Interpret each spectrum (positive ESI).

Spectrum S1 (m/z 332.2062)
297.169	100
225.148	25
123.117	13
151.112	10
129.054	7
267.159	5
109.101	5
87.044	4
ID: Composition C16H30NO6+; not identified further. Estimated probability 1.00. RT = 189 s.
Peak formulas, by exact mass: 109.101 C8H13+; 123.117 C9H15+; 129.054 C6H9O3+; 151.112 C10H15O+ (C6H15NO5 lost); 225.148 C13H21O3+ (C3H9NO3 lost); 267.159 C15H23O4+ (CH7NO2 lost); 297.169 C16H25O5+ (H2O + NH3 lost)

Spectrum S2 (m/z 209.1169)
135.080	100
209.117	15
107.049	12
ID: Composition C12H17O3+; not identified further. Estimated probability 0.99. RT = 187 s.
Peak formulas, by exact mass: 107.049 C7H7O+ (C5H10O2 lost); 135.080 C9H11O+ (C3H6O2 lost); 209.117 precursor

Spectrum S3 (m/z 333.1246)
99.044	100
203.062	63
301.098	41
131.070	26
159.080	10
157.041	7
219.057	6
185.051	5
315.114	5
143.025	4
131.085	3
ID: Best formula C18H21O4P as [M+H]+; not identified further. RT = 191 s.
Peak formulas, by exact mass: 159.080 C11H11O+ (C7H11O3P lost); 301.098 C17H18O3P+ (CH4O lost); 315.114 C18H20O3P+ (H2O lost)

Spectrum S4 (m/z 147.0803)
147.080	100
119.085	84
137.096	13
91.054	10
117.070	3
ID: Composition C10H11O+; not identified further. Likely class: Benzene and substituted derivatives. Estimated probability 1.00. RT = 201 s.
Peak formulas, by exact mass: 91.054 C7H7+ (C3H4O lost); 117.070 C9H9+ (CH2O lost); 119.085 C9H11+ (CO lost); 147.080 precursor

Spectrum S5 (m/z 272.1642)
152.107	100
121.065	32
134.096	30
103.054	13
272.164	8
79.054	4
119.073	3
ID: Ion C17H22NO2+, likely [M+H]+ of C17H21NO2; structure open. Likely class: Organonitrogen compounds. Estimated probability 0.99. RT = 191 s.
Peak formulas, by exact mass: 79.054 C6H7+ (C11H15NO2 lost); 103.054 C8H7+ (C9H15NO2 lost); 121.065 C8H9O+ (C9H13NO lost); 134.096 C9H12N+ (C8H10O2 lost); 152.107 C9H14NO+ (C8H8O lost); 272.164 precursor
Candidates for C17H21NO2 [M+H]+, with the chance of each: Cc1ccc(N(CCO)C(CO)c2ccccc2)cc1 (in silico) 16%; none of these 84%

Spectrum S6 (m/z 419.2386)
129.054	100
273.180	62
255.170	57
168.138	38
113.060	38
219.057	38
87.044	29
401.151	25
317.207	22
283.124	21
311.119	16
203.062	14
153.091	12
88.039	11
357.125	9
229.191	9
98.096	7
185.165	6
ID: Ion C19H35N2O8+, likely [M+H]+ of C19H34N2O8; structure open. Estimated probability 0.92. RT = 192 s.
Peak formulas, by exact mass: 87.044 C4H7O2+; 88.039 C3H6NO2+; 98.096 C6H12N+; 113.060 C6H9O2+; 129.054 C6H9O3+; 153.091 C9H13O2+; 168.138 C10H18NO+; 185.165 C10H21N2O+; 229.191 C12H25N2O2+ (C7H10O6 lost); 255.170 C13H23N2O3+ (C6H12O5 lost); 273.180 C13H25N2O4+ (C6H10O4 lost); 317.207 C15H29N2O5+ (C4H6O3 lost)

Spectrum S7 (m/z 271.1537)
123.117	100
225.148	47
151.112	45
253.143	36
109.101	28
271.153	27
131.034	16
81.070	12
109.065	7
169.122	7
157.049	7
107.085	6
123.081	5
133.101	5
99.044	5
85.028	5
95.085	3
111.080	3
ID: Composition C14H23O5+; not identified further. Estimated probability 0.99. RT = 195 s.
Peak formulas, by exact mass: 81.070 C6H9+ (C8H14O5 lost); 85.028 C4H5O2+ (C10H18O3 lost); 99.044 C5H7O2+ (C9H16O3 lost); 107.085 C8H11+ (C6H12O5 lost); 109.065 C7H9O+ (C7H14O4 lost); 109.101 C8H13+ (C6H10O5 lost); 123.081 C8H11O+ (C6H12O4 lost); 123.117 C9H15+ (C5H8O5 lost); 131.034 C5H7O4+ (C9H16O lost); 133.101 C10H13+ (C4H10O5 lost); 151.112 C10H15O+ (C4H8O4 lost); 157.049 C7H9O4+ (C7H14O lost); 169.122 C10H17O2+ (C4H6O3 lost); 225.148 C13H21O3+ (CH2O2 lost); 253.143 C14H21O4+ (H2O lost); 271.153 precursor

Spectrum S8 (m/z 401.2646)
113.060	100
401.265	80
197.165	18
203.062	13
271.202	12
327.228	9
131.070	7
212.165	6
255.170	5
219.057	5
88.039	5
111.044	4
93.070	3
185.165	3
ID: Ion C20H37N2O6+, likely [M+H]+ of C20H36N2O6; structure open. Likely class: Carboxylic acids and derivatives. Estimated probability 0.94. RT = 183 s.
Peak formulas, by exact mass: 88.039 C3H6NO2+; 113.060 C6H9O2+; 131.070 C6H11O3+; 197.165 C11H21N2O+; 212.165 C12H22NO2+ (C8H15NO4 lost); 255.170 C13H23N2O3+ (C7H14O3 lost); 271.202 C14H27N2O3+ (C6H10O3 lost); 327.228 C17H31N2O4+ (C3H6O2 lost); 401.265 precursor

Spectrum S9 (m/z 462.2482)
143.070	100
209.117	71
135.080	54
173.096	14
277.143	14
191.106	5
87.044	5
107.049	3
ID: Ion C25H36NO7+, likely [M+NH4]+ of C25H32O7; structure open. Likely class: Benzene and substituted derivatives. Estimated probability 0.99. RT = 246 s.
Peak formulas, by exact mass: 87.044 C4H7O2+; 135.080 C9H11O+; 143.070 C7H11O3+; 173.096 C12H13O+; 191.106 C12H15O2+; 209.117 C12H17O3+; 277.143 C16H21O4+ (C9H15NO3 lost)
Candidates for C25H32O7 [M+NH4]+, with the chance of each: C=C(C)C(=O)OCC(O)COc1ccc(C(C)(C)c2ccc(OCC(O)CO)cc2)cc1 (in silico) 23%; none of these 77%

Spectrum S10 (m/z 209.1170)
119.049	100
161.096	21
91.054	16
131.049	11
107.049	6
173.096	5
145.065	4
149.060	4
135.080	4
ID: Composition C12H17O3+; not identified further. Estimated probability 1.00. RT = 262 s.
Peak formulas, by exact mass: 91.054 C7H7+ (C5H10O3 lost); 107.049 C7H7O+ (C5H10O2 lost); 119.049 C8H7O+ (C4H10O2 lost); 131.049 C9H7O+ (C3H10O2 lost); 145.065 C10H9O+ (C2H8O2 lost); 161.096 C11H13O+ (CH4O2 lost); 173.096 C12H13O+ (2 H2O lost)

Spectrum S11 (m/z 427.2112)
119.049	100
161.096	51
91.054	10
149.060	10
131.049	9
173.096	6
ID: Composition C25H31O6+; not identified further. Likely class: Benzene and substituted derivatives. Estimated probability 0.94. RT = 262 s.
Peak formulas, by exact mass: 91.054 C7H7+; 119.049 C8H7O+; 131.049 C9H7O+; 149.060 C9H9O2+; 161.096 C11H13O+; 173.096 C12H13O+

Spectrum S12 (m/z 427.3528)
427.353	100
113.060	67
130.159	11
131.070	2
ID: Tentative composition C24H47N2O4+. Estimated probability 0.80. RT = 239 s.
Peak formulas, by exact mass: 113.060 C6H9O2+; 130.159 C8H20N+; 427.353 precursor

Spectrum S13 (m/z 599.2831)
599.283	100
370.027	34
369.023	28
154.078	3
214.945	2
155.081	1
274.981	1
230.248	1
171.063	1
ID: Unknown. RT = 254 s

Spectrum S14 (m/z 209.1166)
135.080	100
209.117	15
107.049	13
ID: Composition C12H17O3+; not identified further. Estimated probability 0.99. RT = 243 s.
Peak formulas, by exact mass: 107.049 C7H7O+ (C5H10O2 lost); 135.080 C9H11O+ (C3H6O2 lost); 209.117 precursor

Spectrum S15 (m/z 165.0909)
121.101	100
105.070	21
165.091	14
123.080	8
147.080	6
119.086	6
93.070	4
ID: Composition C10H13O2+; not identified further. Likely class: Benzene and substituted derivatives. Estimated probability 1.00. RT = 202 s.
Peak formulas, by exact mass: 105.070 C8H9+ (C2H4O2 lost); 119.086 C9H11+ (CH2O2 lost); 121.101 C9H13+ (CO2 lost); 123.080 C8H11O+ (C2H2O lost); 147.080 C10H11O+ (H2O lost); 165.091 precursor

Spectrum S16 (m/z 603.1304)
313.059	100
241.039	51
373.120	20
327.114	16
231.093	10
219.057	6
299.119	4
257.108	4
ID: Unassigned. RT = 187 s

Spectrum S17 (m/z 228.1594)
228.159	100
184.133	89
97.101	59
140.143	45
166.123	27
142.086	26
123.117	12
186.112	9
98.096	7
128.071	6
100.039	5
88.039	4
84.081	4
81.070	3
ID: Composition C12H22NO3+; not identified further. Estimated probability 0.99. RT = 179 s.
Peak formulas, by exact mass: 84.081 C5H10N+ (C7H12O3 lost); 88.039 C3H6NO2+ (C9H16O lost); 97.101 C7H13+ (C5H9NO3 lost); 98.096 C6H12N+ (C6H10O3 lost); 100.039 C4H6NO2+ (C8H16O lost); 123.117 C9H15+ (C3H7NO3 lost); 128.071 C6H10NO2+ (C6H12O lost); 140.143 C9H18N+ (C3H4O3 lost); 142.086 C7H12NO2+ (C5H10O lost); 166.123 C10H16NO+ (C2H6O2 lost); 184.133 C10H18NO2+ (C2H4O lost); 186.112 C9H16NO3+ (C3H6 lost); 228.159 precursor

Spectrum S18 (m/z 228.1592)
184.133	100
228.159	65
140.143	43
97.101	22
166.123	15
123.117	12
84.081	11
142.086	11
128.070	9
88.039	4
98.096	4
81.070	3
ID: Composition C12H22NO3+; not identified further. Estimated probability 0.99. RT = 194 s.
Peak formulas, by exact mass: 84.081 C5H10N+ (C7H12O3 lost); 97.101 C7H13+ (C5H9NO3 lost); 123.117 C9H15+ (C3H7NO3 lost); 128.070 C6H10NO2+ (C6H12O lost); 140.143 C9H18N+ (C3H4O3 lost); 142.086 C7H12NO2+ (C5H10O lost); 166.123 C10H16NO+ (C2H6O2 lost); 184.133 C10H18NO2+ (C2H4O lost); 228.159 precursor

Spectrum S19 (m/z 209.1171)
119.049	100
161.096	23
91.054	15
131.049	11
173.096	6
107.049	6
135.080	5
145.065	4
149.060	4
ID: Composition C12H17O3+; not identified further. Estimated probability 1.00. RT = 206 s.
Peak formulas, by exact mass: 91.054 C7H7+ (C5H10O3 lost); 107.049 C7H7O+ (C5H10O2 lost); 119.049 C8H7O+ (C4H10O2 lost); 131.049 C9H7O+ (C3H10O2 lost); 135.080 C9H11O+ (C3H6O2 lost); 145.065 C10H9O+ (C2H8O2 lost); 149.060 C9H9O2+ (C3H8O lost); 161.096 C11H13O+ (CH4O2 lost); 173.096 C12H13O+ (2 H2O lost)

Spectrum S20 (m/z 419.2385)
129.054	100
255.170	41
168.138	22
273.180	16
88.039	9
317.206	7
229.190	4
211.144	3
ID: Ion C19H35N2O8+, likely [M+H]+ of C19H34N2O8; structure open. Estimated probability 0.97. RT = 200 s.
Peak formulas, by exact mass: 88.039 C3H6NO2+; 129.054 C6H9O3+; 168.138 C10H18NO+; 255.170 C13H23N2O3+ (C6H12O5 lost); 273.180 C13H25N2O4+ (C6H10O4 lost); 317.206 C15H29N2O5+ (C4H6O3 lost)

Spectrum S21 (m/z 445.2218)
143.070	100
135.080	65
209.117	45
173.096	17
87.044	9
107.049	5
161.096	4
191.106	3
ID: Ion C25H33O7+, likely [M+H]+ of C25H32O7; structure open. Likely class: Benzene and substituted derivatives. Estimated probability 0.98. RT = 244 s.
Peak formulas, by exact mass: 87.044 C4H7O2+; 107.049 C7H7O+; 135.080 C9H11O+; 143.070 C7H11O3+; 173.096 C12H13O+; 209.117 C12H17O3+
Candidates for C25H32O7 [M+H]+, with the chance of each: C=C(C)C(=O)OCC(O)COc1ccc(C(C)(C)c2ccc(OCC(O)CO)cc2)cc1 (in silico) 19%; CC=CC(=O)OCC(O)COc1ccc(C(C)(C)c2ccc(OCC(O)CO)cc2)cc1 (in silico) 3%; none of these 78%

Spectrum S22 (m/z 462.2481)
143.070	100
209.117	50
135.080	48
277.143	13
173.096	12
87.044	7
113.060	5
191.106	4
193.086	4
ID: Ion C25H36NO7+, likely [M+NH4]+ of C25H32O7; structure open. Likely class: Benzene and substituted derivatives. Estimated probability 0.99. RT = 241 s.
Peak formulas, by exact mass: 87.044 C4H7O2+; 113.060 C6H9O2+; 135.080 C9H11O+; 143.070 C7H11O3+; 173.096 C12H13O+; 191.106 C12H15O2+; 209.117 C12H17O3+; 277.143 C16H21O4+ (C9H15NO3 lost)
Candidates for C25H32O7 [M+NH4]+, with the chance of each: C=C(C)C(=O)OCC(O)COc1ccc(C(C)(C)c2ccc(OCC(O)CO)cc2)cc1 (in silico) 23%; none of these 77%

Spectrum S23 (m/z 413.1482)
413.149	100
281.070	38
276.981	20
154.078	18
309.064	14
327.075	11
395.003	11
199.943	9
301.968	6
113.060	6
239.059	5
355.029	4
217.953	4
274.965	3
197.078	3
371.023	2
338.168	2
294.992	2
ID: Unknown. RT = 204 s

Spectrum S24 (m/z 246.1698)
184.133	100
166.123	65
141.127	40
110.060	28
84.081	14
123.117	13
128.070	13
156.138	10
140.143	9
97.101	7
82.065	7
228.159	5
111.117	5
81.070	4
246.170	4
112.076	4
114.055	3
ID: Composition C12H24NO4+; not identified further. Estimated probability 1.00. RT = 169 s.
Peak formulas, by exact mass: 81.070 C6H9+ (C6H15NO4 lost); 82.065 C5H8N+ (C7H16O4 lost); 84.081 C5H10N+ (C7H14O4 lost); 97.101 C7H13+ (C5H11NO4 lost); 110.060 C6H8NO+ (C6H16O3 lost); 111.117 C8H15+ (C4H9NO4 lost); 123.117 C9H15+ (C3H9NO4 lost); 128.070 C6H10NO2+ (C6H14O2 lost); 140.143 C9H18N+ (C3H6O4 lost); 141.127 C9H17O+ (C3H7NO3 lost); 156.138 C9H18NO+ (C3H6O3 lost); 166.123 C10H16NO+ (C2H8O3 lost); 184.133 C10H18NO2+ (C2H6O2 lost); 228.159 C12H22NO3+ (H2O lost); 246.170 precursor

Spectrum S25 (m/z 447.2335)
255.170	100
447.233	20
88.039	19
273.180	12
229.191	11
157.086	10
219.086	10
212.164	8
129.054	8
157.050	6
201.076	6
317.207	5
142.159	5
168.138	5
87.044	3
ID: Tentative composition C20H35N2O9+. Another ion of the same compound would help confirm this. Estimated probability 0.82. RT = 210 s.
Peak formulas, by exact mass: 88.039 C3H6NO2+; 129.054 C6H9O3+; 142.159 C9H20N+; 157.050 C7H9O4+; 157.086 C8H13O3+; 168.138 C10H18NO+; 201.076 C9H13O5+; 212.164 C12H22NO2+; 219.086 C9H15O6+; 229.191 C12H25N2O2+; 255.170 C13H23N2O3+ (C7H12O6 lost); 273.180 C13H25N2O4+ (C7H10O5 lost); 317.207 C15H29N2O5+ (C5H6O4 lost); 447.233 precursor

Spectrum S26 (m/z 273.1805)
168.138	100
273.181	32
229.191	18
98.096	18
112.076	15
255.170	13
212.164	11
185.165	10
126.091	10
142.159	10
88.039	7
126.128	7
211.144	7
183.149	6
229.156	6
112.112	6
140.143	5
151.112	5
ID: Composition C13H25N2O4+; not identified further. Estimated probability 1.00. RT = 208 s.
Peak formulas, by exact mass: 88.039 C3H6NO2+ (C10H19NO2 lost); 98.096 C6H12N+ (C7H13NO4 lost); 112.076 C6H10NO+ (C7H15NO3 lost); 112.112 C7H14N+ (C6H11NO4 lost); 126.091 C7H12NO+ (C6H13NO3 lost); 126.128 C8H16N+ (C5H9NO4 lost); 140.143 C9H18N+ (C4H7NO4 lost); 142.159 C9H20N+ (C4H5NO4 lost); 151.112 C10H15O+ (C3H10N2O3 lost); 168.138 C10H18NO+ (C3H7NO3 lost); 183.149 C10H19N2O+ (C3H6O3 lost); 185.165 C10H21N2O+ (C3H4O3 lost); 211.144 C11H19N2O2+ (C2H6O2 lost); 212.164 C12H22NO2+ (CH3NO2 lost); 229.191 C12H25N2O2+ (CO2 lost); 255.170 C13H23N2O3+ (H2O lost); 273.181 precursor

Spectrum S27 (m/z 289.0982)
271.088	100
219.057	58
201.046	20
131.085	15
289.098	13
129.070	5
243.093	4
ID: Ion C16H18O3P+, likely [M+H]+ of C16H17O3P; structure open. Likely class: Benzene and substituted derivatives. Estimated probability 0.91. RT = 177 s.
Peak formulas, by exact mass: 129.070 C10H9+ (C6H9O3P lost); 131.085 C10H11+ (C6H7O3P lost); 289.098 precursor
Candidates for C16H17O3P [M+H]+, with the chance of each: 3-diphenylphosphoryl-2-methylpropanoic acid, CC(CP(=O)(c1ccccc1)c1ccccc1)C(=O)O 17%; 2-diphenylphosphorylbutanoic acid, CCC(C(=O)O)P(=O)(c1ccccc1)c1ccccc1 12%; 2-diphenylphosphoryl-1-[(2S)-oxiran-2-yl]ethanol, O=P(CC(O)C1CO1)(c1ccccc1)c1ccccc1 8%; 4-diphenylphosphorylbut-3-ene-1,2-diol, O=P(C=CC(O)CO)(c1ccccc1)c1ccccc1 7%; none of these 56%

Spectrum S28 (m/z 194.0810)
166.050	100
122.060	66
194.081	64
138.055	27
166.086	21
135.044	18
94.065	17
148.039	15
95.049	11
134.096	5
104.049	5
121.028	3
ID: Ion C10H12NO3+, likely [M+H]+ of C10H11NO3; structure open. Likely class: Benzene and substituted derivatives. Estimated probability 0.91. RT = 193 s.
Peak formulas, by exact mass: 94.065 C6H8N+ (C4H4O3 lost); 95.049 C6H7O+ (C4H5NO2 lost); 104.049 C7H6N+ (C3H6O3 lost); 122.060 C7H8NO+ (C3H4O2 lost); 135.044 C8H7O2+ (C2H5NO lost); 138.055 C7H8NO2+ (C3H4O lost); 148.039 C8H6NO2+ (C2H6O lost); 166.050 C8H8NO3+ (C2H4 lost); 166.086 C9H12NO2+ (CO lost); 194.081 precursor

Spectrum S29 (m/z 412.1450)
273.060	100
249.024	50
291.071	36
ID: No confident match or formula. RT = 190 s

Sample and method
Organism: Homo sapiens
Acquired on: Q Exactive
Preparation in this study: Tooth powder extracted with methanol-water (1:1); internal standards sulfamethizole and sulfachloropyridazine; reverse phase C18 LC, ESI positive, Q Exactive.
Extract: methanol-water (1:1)
Method: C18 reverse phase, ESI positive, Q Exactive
Clinical group: no disease reported
Material: tooth powder
Study: phase2 1000 teeth
Tags: Teeth, Stains
